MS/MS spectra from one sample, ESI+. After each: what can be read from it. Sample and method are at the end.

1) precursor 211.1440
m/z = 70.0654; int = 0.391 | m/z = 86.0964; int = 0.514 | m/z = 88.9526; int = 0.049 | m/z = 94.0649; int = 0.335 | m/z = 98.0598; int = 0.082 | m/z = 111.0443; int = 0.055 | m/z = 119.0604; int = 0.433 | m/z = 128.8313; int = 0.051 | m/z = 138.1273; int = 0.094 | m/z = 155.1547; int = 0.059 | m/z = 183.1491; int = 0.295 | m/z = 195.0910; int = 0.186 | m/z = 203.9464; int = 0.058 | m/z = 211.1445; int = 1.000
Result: Tentative: Cyclo(proline-leucine) (C11H18N2O2, [M+H]+), CC(C)CC1N=C(O)C2CCCN2C1=O, or a close isomer. Observed at 149 s.
Assigned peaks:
- 211.1445: C11H19N2O2+ precursor
- 183.1491: C10H19N2O+
- 155.1547: C9H19N2+
- 138.1273: C9H16N+
- 98.0598: C5H8NO+
- 86.0964: C5H12N+
- 70.0654: C4H8N+

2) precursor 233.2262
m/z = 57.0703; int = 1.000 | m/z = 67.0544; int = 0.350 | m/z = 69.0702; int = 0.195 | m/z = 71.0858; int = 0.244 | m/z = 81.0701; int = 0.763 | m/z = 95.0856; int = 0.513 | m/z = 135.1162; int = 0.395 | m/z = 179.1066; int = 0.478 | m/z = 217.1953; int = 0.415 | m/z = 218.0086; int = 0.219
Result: Composition C17H29+; not identified further. Confidence 0.99. Observed at 383 s.
Assigned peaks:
- 217.1953: C16H25+
- 135.1162: C10H15+
- 95.0856: C7H11+
- 81.0701: C6H9+
- 71.0858: C5H11+
- 69.0702: C5H9+
- 67.0544: C5H7+
- 57.0703: C4H9+

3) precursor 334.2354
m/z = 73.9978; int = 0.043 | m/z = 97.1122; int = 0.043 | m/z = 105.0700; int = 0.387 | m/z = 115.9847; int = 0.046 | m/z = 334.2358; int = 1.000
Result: Composition C18H33NNaO3+; not identified further. This ion alone may not settle the call. Confidence 0.91. Observed at 291 s.
Assigned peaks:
- 334.2358: C18H33NNaO3+ precursor
- 105.0700: C8H9+

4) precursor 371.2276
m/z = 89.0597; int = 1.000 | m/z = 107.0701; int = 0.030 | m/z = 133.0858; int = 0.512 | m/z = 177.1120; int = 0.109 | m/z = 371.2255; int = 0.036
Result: Composition C16H35O9+; not identified further. Class: Organooxygen compounds. Confidence 0.99. Observed at 148 s.
Assigned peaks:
- 371.2255: C16H35O9+ precursor
- 177.1120: C8H17O4+
- 133.0858: C6H13O3+
- 89.0597: C4H9O2+

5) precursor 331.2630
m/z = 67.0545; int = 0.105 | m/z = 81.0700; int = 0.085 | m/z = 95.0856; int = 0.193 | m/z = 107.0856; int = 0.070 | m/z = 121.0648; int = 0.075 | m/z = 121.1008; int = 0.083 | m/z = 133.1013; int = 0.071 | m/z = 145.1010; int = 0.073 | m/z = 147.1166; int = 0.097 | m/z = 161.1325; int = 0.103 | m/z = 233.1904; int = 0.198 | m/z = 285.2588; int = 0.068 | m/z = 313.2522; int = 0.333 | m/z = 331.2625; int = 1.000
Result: Composition C22H35O2+; not identified further. Confidence 1.00. Observed at 424 s.
Assigned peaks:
- 331.2625: C22H35O2+ precursor
- 313.2522: C22H33O+
- 233.1904: C16H25O+
- 161.1325: C12H17+
- 147.1166: C11H15+
- 145.1010: C11H13+
- 133.1013: C10H13+
- 121.1008: C9H13+
- 121.0648: C8H9O+
- 107.0856: C8H11+
- 95.0856: C7H11+
- 81.0700: C6H9+
- 67.0545: C5H7+

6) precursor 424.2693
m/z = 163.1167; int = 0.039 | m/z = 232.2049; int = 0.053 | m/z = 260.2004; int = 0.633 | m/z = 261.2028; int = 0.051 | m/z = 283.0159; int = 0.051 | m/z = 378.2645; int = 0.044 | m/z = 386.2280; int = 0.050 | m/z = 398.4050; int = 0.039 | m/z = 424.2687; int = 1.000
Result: Composition C23H38NO6+; not identified further. Confidence 0.92. Observed at 215 s.
Assigned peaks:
- 424.2687: C23H38NO6+ precursor
- 378.2645: C22H36NO4+
- 260.2004: C17H26NO+

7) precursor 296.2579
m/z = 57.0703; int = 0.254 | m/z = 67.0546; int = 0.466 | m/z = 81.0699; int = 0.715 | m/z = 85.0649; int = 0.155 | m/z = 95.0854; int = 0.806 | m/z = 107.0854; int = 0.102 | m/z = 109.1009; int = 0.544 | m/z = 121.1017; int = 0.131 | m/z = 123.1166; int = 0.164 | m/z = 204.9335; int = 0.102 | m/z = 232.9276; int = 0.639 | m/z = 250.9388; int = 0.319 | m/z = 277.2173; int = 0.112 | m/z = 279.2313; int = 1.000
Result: Composition C18H34NO2+; not identified further. Confidence 1.00. Observed at 365 s.
Assigned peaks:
- 279.2313: C18H31O2+
- 123.1166: C9H15+
- 121.1017: C9H13+
- 109.1009: C8H13+
- 107.0854: C8H11+
- 95.0854: C7H11+
- 85.0649: C5H9O+
- 81.0699: C6H9+
- 67.0546: C5H7+
- 57.0703: C4H9+

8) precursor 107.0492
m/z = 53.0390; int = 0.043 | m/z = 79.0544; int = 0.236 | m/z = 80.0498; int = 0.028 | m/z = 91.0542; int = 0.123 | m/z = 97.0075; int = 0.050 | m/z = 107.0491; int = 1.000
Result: Composition C7H7O+; not identified further. Confidence 1.00. Observed at 239 s.
Assigned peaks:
- 107.0491: C7H7O+ precursor
- 79.0544: C6H7+
- 53.0390: C4H5+

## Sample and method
Source: Homo sapiens
Acquired on: Q Exactive
Study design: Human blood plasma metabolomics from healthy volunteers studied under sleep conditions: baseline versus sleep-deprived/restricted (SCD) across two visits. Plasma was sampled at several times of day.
Sampling clock time: 23:15
Clinical group: sleep deprivation
Material: blood plasma
Time: Visit2
Extract: methanol-water (4:1)
Method: C18 positive mode Q Exactive
Project: ONR Primary - Human-Plasma
MassIVE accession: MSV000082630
